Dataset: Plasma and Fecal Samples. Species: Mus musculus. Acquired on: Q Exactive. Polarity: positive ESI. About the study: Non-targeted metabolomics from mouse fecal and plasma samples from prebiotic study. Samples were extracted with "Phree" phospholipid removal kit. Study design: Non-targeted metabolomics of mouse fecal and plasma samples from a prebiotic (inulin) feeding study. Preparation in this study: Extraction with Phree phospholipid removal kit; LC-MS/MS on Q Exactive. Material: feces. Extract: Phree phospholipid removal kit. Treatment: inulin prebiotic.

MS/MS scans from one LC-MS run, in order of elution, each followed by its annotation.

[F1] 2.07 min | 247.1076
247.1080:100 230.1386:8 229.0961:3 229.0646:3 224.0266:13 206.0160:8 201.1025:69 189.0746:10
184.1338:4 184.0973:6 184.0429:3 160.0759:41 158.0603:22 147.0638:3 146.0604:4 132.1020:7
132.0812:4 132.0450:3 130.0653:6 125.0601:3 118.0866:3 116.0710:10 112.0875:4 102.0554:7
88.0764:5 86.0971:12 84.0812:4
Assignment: Ion C13H15N2O3+, likely [M+H]+ of C13H14N2O3; structure open. Confidence 0.83.
Ranked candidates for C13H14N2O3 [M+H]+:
CC(=O)C(=O)NCCc1c[nH]c2ccc(O)cc12 (in silico) (0.06)
CC(=O)N(C=O)CCc1c[nH]c2ccc(O)cc12 (in silico) (0.03)
N-Acetyltryptophan, CC(=O)NC(Cc1c[nH]c2ccccc12)C(=O)O (0.03)
other (0.88)
Fragment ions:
84.0812: C5H10N+
88.0764: C4H10NO+
102.0554: C4H8NO2+
116.0710: C5H10NO2+
125.0601: C7H9O2+
130.0653: C9H8N+
132.0450: C8H6NO+
132.0812: C9H10N+
146.0604: C9H8NO+
158.0603: C10H8NO+
160.0759: C10H10NO+
201.1025: C12H13N2O+
247.1080: precursor

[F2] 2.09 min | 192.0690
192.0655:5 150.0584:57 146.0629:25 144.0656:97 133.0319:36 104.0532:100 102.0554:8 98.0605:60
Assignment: [M+H]+, C7H13NO3S, CSCCC(NC(C)=O)C(=O)O, N-acetyl-dl-methionine [level 2] Alternative with the same formula: CCCC(=O)NC(CS)C(=O)O. (Carboxylic acids and derivatives).
Fragment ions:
98.0605: C5H8NO+
102.0554: C4H8NO2+
104.0532: C4H10NS+
133.0319: C5H9O2S+
144.0656: C6H10NO3+
146.0629: C6H12NOS+
150.0584: C5H12NO2S+

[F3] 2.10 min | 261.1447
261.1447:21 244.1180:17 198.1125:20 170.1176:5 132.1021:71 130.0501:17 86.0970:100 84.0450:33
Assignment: [M+H]+ of gamma-Glutamylleucine (C11H20N2O5); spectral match. CC(C)CC(NC(=O)CCC(N)C(=O)O)C(=O)O Stereochemistry is not determined. Belongs to Organic acids and derivatives / Carboxylic acids and derivatives.
Fragment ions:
84.0450: C4H6NO+
86.0970: C5H12N+
130.0501: C5H8NO3+
132.1021: C6H14NO2+
170.1176: C9H16NO2+
198.1125: C10H16NO3+
244.1180: C11H18NO5+
261.1447: precursor

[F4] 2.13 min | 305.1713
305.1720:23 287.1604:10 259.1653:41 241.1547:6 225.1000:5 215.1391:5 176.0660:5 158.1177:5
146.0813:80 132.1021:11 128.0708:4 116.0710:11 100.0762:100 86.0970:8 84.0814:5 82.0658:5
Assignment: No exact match. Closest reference: a known compound, CC(NC(C(=O)O)C(C)O)C(=O)O ([M+H]+ 192.0866), shifted by +113.0841 (+C6H11NO). (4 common, 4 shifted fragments) So [M+H]+ of C13H24N2O6. The scaffold is a hypothesis.
Fragment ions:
82.0658: C5H8N+
84.0814: C5H10N+
100.0762: C5H10NO+
128.0708: C6H10NO2+
146.0813: C6H12NO3+
215.1391: C10H19N2O3+
241.1547: C12H21N2O3+
259.1653: C12H23N2O4+
287.1604: C13H23N2O5+
305.1720: precursor

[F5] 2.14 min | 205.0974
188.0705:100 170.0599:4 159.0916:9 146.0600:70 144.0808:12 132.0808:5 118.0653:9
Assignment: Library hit: Tryptophan; C11H12N2O2; [M+H]+; NC(Cc1c[nH]c2ccccc12)C(=O)O. Ambiguous: O=C(O)CNCc1c[nH]c2ccccc12 fits too. Class: Indoles and derivatives.
Fragment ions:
118.0653: C8H8N+
132.0808: C9H10N+
144.0808: C10H10N+
146.0600: C9H8NO+
159.0916: C10H11N2+
170.0599: C11H8NO+
188.0705: C11H10NO2+

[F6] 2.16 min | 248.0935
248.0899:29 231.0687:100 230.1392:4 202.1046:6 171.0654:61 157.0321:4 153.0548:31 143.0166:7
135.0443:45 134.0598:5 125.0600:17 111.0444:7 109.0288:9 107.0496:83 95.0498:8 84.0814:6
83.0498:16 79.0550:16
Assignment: Ion formula C10H18NO4S+; adduct and structure open. Confidence 0.99.
Fragment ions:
79.0550: C6H7+
83.0498: C5H7O+
95.0498: C6H7O+
107.0496: C7H7O+
109.0288: C6H5O2+
111.0444: C6H7O2+
125.0600: C7H9O2+
135.0443: C8H7O2+
143.0166: C6H7O2S+
153.0548: C8H9O3+
157.0321: C7H9O2S+
171.0654: C8H11O4+
231.0687: C10H15O4S+

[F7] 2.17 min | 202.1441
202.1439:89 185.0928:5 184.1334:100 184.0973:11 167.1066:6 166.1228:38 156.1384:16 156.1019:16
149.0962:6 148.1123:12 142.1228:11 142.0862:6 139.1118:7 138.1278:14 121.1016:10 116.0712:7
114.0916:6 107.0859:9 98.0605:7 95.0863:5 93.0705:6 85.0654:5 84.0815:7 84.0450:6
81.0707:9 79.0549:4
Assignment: Ion C10H20NO3+, likely [M+H]+ of C10H19NO3; structure open. Confidence 0.87.
Ranked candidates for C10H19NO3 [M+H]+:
4-amino-5-oxodecanoic acid, CCCCCC(=O)C(N)CCC(=O)O (0.24)
8(S)-Amino-2(R)-methyl-7-oxononanoic acid, CC(N)C(=O)CCCCC(C)C(=O)O (0.04)
other (0.72)
Fragment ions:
79.0549: C6H7+
81.0707: C6H9+
84.0450: C4H6NO+
84.0815: C5H10N+
85.0654: C5H9O+
93.0705: C7H9+
95.0863: C7H11+
98.0605: C5H8NO+
107.0859: C8H11+
114.0916: C6H12NO+
116.0712: C5H10NO2+
121.1016: C9H13+
138.1278: C9H16N+
139.1118: C9H15O+
142.0862: C7H12NO2+
142.1228: C8H16NO+
148.1123: C10H14N+
149.0962: C10H13O+
156.1019: C8H14NO2+
156.1384: C9H18NO+
166.1228: C10H16NO+
167.1066: C10H15O2+
184.1334: C10H18NO2+
202.1439: precursor

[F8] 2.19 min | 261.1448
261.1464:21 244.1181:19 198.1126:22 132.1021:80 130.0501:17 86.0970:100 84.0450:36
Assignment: Putatively gamma-Glutamylleucine (C11H20N2O5, [M+H]+): CC(C)CC(NC(=O)CCC(N)C(=O)O)C(=O)O Stereochemistry is not determined. Belongs to Organic acids and derivatives / Carboxylic acids and derivatives.
Fragment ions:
84.0450: C4H6NO+
86.0970: C5H12N+
130.0501: C5H8NO3+
132.1021: C6H14NO2+
198.1126: C10H16NO3+
244.1181: C11H18NO5+
261.1464: precursor

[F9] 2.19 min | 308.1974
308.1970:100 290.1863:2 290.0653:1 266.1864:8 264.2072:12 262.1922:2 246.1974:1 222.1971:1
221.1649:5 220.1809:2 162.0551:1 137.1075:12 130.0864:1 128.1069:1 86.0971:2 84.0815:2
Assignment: Ion C16H26N3O3+, likely [M+H]+ of C16H25N3O3; structure open. Class: Carboxylic acids and derivatives. Confidence 0.94.
Ranked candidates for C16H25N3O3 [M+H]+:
CC(=O)NC(CCCCNCCCc1cccnc1)C(=O)O (in silico) (0.15)
CC(=O)NC(CCCCN=c1cc(C)n(C)c(C)c1)C(=O)O (in silico) (0.03)
other (0.82)
Fragment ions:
84.0815: C5H10N+
86.0971: C5H12N+
128.1069: C7H14NO+
130.0864: C6H12NO2+
137.1075: C8H13N2+
162.0551: C9H8NO2+
220.1809: C13H22N3+
221.1649: C13H21N2O+
222.1971: C13H24N3+
246.1974: C15H24N3+
262.1922: C15H24N3O+
264.2072: C15H26N3O+
266.1864: C14H24N3O2+
290.1863: C16H24N3O2+
308.1970: precursor

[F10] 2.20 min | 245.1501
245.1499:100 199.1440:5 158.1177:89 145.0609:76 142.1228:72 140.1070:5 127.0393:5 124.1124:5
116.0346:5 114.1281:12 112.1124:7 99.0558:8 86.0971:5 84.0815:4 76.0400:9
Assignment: Ion C11H21N2O4+, likely [M+H]+ of C11H20N2O4; structure open. Class: Carboxylic acids and derivatives. Confidence 0.89.
Fragment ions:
76.0400: C2H6NO2+
84.0815: C5H10N+
86.0971: C5H12N+
99.0558: C4H7N2O+
112.1124: C7H14N+
114.1281: C7H16N+
116.0346: C4H6NO3+
124.1124: C8H14N+
127.0393: C6H7O3+
140.1070: C8H14NO+
142.1228: C8H16NO+
145.0609: C5H9N2O3+
158.1177: C8H16NO2+
199.1440: C10H19N2O2+
245.1499: precursor

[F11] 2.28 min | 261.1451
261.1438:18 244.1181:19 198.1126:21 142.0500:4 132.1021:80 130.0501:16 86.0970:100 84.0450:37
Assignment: C11H20N2O5, seen as [M+H]+. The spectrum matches gamma-Glutamylleucine, C(CC(N)C(=O)O)C(=O)NC(CC(C)C)C(=O)O (MSI level 2). Isomers are not excluded. Class: Organic acids and derivatives > Carboxylic acids and derivatives.
Fragment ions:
84.0450: C4H6NO+
86.0970: C5H12N+
130.0501: C5H8NO3+
132.1021: C6H14NO2+
142.0500: C6H8NO3+
198.1126: C10H16NO3+
244.1181: C11H18NO5+
261.1438: precursor

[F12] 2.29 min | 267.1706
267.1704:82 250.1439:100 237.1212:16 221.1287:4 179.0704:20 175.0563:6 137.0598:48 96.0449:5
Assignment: Ion formula C14H23N2O3+; adduct and structure open. Class: Phenols. Possibly formed in the source. Confidence 1.00.
Fragment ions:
96.0449: C5H6NO+
137.0598: C8H9O2+
179.0704: C10H11O3+
221.1287: C12H17N2O2+
250.1439: C14H20NO3+
267.1704: precursor

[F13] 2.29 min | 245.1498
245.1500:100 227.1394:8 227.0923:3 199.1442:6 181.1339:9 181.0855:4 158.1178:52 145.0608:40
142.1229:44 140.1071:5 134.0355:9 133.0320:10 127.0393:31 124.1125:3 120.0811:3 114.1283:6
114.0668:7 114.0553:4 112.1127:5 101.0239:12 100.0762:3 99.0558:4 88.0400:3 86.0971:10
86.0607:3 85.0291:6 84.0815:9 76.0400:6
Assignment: Ion C11H21N2O4+, likely [M+H]+ of C11H20N2O4; structure open. Class: Carboxylic acids and derivatives. Confidence 0.86.
Fragment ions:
76.0400: C2H6NO2+
84.0815: C5H10N+
85.0291: C4H5O2+
86.0607: C4H8NO+
86.0971: C5H12N+
88.0400: C3H6NO2+
99.0558: C4H7N2O+
100.0762: C5H10NO+
101.0239: C4H5O3+
112.1127: C7H14N+
114.0553: C5H8NO2+
114.1283: C7H16N+
120.0811: C8H10N+
124.1125: C8H14N+
127.0393: C6H7O3+
140.1071: C8H14NO+
142.1229: C8H16NO+
145.0608: C5H9N2O3+
158.1178: C8H16NO2+
181.0855: C10H13O3+
181.1339: C10H17N2O+
199.1442: C10H19N2O2+
227.1394: C11H19N2O3+
245.1500: precursor

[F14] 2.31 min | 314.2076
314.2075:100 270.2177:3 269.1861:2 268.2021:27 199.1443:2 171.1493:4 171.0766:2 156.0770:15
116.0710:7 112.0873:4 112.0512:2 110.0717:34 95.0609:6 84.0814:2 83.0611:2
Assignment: Level 3: related to the [M+H]+ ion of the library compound, CCCCCCCCC(=O)NC(Cc1c[nH]cn1)C(=O)O, with +H2O (+18.0106 Da). (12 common, 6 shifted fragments) Ion formula C15H28N3O4+. Reads as water added: a hydrated form, or a less dehydrated ion of the same compound. The link is tentative.
Fragment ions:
83.0611: C4H7N2+
84.0814: C5H10N+
95.0609: C5H7N2+
110.0717: C5H8N3+
112.0873: C5H10N3+
116.0710: C5H10NO2+
156.0770: C6H10N3O2+
268.2021: C14H26N3O2+
269.1861: C14H25N2O3+
270.2177: C14H28N3O2+
314.2075: precursor

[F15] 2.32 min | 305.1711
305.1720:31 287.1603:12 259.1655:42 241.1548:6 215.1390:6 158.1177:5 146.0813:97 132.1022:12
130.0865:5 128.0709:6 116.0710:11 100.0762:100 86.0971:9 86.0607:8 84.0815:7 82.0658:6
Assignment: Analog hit: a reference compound | CC(NC(C(=O)O)C(C)O)C(=O)O | [M+H]+ | delta +113.0841 | +C6H11NO. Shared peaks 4, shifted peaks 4. Ion C13H25N2O6+, neutral C13H24N2O6. The scaffold is a hypothesis.
Fragment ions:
82.0658: C5H8N+
84.0815: C5H10N+
100.0762: C5H10NO+
128.0709: C6H10NO2+
146.0813: C6H12NO3+
215.1390: C10H19N2O3+
241.1548: C12H21N2O3+
259.1655: C12H23N2O4+
287.1603: C13H23N2O5+
305.1720: precursor

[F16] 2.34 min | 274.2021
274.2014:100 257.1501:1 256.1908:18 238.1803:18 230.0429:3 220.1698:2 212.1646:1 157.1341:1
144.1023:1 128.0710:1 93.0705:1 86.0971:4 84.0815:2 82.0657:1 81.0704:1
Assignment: Ion C14H28NO4+, likely [M+H]+ of C14H27NO4; structure open. Confidence 0.95.
Fragment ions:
81.0704: C6H9+
82.0657: C5H8N+
84.0815: C5H10N+
86.0971: C5H12N+
93.0705: C7H9+
128.0710: C6H10NO2+
144.1023: C7H14NO2+
212.1646: C12H22NO2+
220.1698: C14H22NO+
238.1803: C14H24NO2+
256.1908: C14H26NO3+
274.2014: precursor

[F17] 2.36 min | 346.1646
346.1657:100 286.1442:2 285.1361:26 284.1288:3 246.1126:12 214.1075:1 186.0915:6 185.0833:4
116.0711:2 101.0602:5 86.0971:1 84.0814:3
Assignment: Formula only (level 4): ion C19H24NO5+; adduct uncertain.
Fragment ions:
84.0814: C5H10N+
86.0971: C5H12N+
101.0602: C5H9O2+
116.0711: C5H10NO2+
185.0833: C12H11NO+•
186.0915: C12H12NO+
214.1075: C10H16NO4+
246.1126: C14H16NO3+
284.1288: C17H18NO3+
285.1361: C17H19NO3+•
286.1442: C17H20NO3+
346.1657: precursor

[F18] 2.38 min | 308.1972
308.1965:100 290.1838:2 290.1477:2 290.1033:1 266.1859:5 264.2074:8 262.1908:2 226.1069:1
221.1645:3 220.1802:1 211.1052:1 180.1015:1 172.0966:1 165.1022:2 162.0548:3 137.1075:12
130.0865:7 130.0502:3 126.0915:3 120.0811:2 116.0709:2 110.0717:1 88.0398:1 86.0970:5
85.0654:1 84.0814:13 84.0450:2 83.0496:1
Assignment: Ion C16H26N3O3+, likely [M+H]+ of C16H25N3O3; structure open. Class: Carboxylic acids and derivatives. Confidence 0.88.
Ranked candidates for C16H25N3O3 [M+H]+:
CC(=O)NC(CCCCNCCCc1cccnc1)C(=O)O (in silico) (0.15)
CC(=O)NC(CCCCN=c1cc(C)n(C)c(C)c1)C(=O)O (in silico) (0.03)
other (0.82)
Fragment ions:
83.0496: C5H7O+
84.0450: C4H6NO+
84.0814: C5H10N+
85.0654: C5H9O+
86.0970: C5H12N+
88.0398: C3H6NO2+
110.0717: C5H8N3+
116.0709: C5H10NO2+
120.0811: C8H10N+
126.0915: C7H12NO+
130.0502: C5H8NO3+
130.0865: C6H12NO2+
137.1075: C8H13N2+
162.0548: C9H8NO2+
165.1022: C9H13N2O+
172.0966: C8H14NO3+
180.1015: C10H14NO2+
220.1802: C13H22N3+
221.1645: C13H21N2O+
262.1908: C15H24N3O+
264.2074: C15H26N3O+
266.1859: C14H24N3O2+
308.1965: precursor

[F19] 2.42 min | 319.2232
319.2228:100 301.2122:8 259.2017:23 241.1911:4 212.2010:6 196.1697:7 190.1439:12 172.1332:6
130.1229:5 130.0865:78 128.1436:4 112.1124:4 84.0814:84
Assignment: Ion C15H31N2O5+, likely [M+H]+ of C15H30N2O5; structure open. Class: Carboxylic acids and derivatives. Confidence 0.99.
Fragment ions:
84.0814: C5H10N+
112.1124: C7H14N+
128.1436: C8H18N+
130.0865: C6H12NO2+
130.1229: C7H16NO+
172.1332: C9H18NO2+
190.1439: C9H20NO3+
196.1697: C12H22NO+
212.2010: C13H26NO+
241.1911: C13H25N2O2+
259.2017: C13H27N2O3+
301.2122: C15H29N2O4+
319.2228: precursor

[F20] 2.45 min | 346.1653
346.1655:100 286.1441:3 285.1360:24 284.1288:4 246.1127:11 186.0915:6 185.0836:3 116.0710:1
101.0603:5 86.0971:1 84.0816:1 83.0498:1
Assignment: C19H24NO5+ fits the precursor and fragments; [M+H]+ of C19H23NO5. Structure not assigned.
Fragment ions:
83.0498: C5H7O+
84.0816: C5H10N+
86.0971: C5H12N+
101.0603: C5H9O2+
116.0710: C5H10NO2+
185.0836: C12H11NO+•
186.0915: C12H12NO+
246.1127: C14H16NO3+
284.1288: C17H18NO3+
285.1360: C17H19NO3+•
286.1441: C17H20NO3+
346.1655: precursor

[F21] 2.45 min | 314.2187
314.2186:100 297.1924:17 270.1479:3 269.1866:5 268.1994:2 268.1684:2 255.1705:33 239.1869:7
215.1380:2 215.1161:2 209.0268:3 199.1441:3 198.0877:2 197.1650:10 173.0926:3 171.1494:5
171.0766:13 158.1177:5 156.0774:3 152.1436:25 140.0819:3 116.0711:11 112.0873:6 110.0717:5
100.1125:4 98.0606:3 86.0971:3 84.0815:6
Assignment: Level 4: C14H27N5O3 | [M+H]+.
Fragment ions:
84.0815: C5H10N+
86.0971: C5H12N+
98.0606: C5H8NO+
100.1125: C6H14N+
110.0717: C5H8N3+
112.0873: C5H10N3+
116.0711: C5H10NO2+
140.0819: C6H10N3O+
152.1436: C10H18N+
156.0774: C6H10N3O2+
158.1177: C8H16NO2+
171.0766: C7H11N2O3+
171.1494: C9H19N2O+
173.0926: C7H13N2O3+
197.1650: C11H21N2O+
198.0877: C8H12N3O3+
199.1441: C10H19N2O2+
239.1869: C12H23N4O+
255.1705: C13H23N2O3+
297.1924: C14H25N4O3+
314.2186: precursor

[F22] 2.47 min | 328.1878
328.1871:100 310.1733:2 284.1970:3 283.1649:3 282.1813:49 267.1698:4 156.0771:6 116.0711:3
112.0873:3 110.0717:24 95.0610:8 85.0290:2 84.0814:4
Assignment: Level 3: related to the [M+H]+ ion of a known compound, CCCCCCCCC(=O)NC(Cc1c[nH]cn1)C(=O)O, with +O2 (+31.9898 Da). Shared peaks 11, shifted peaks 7. Ion C15H26N3O5+, neutral C15H25N3O5. Likely change: two more oxygens. The link is tentative.
Fragment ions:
84.0814: C5H10N+
95.0610: C5H7N2+
110.0717: C5H8N3+
112.0873: C5H10N3+
116.0711: C5H10NO2+
156.0771: C6H10N3O2+
267.1698: C14H23N2O3+
282.1813: C14H24N3O3+
283.1649: C14H23N2O4+
284.1970: C14H26N3O3+
328.1871: precursor
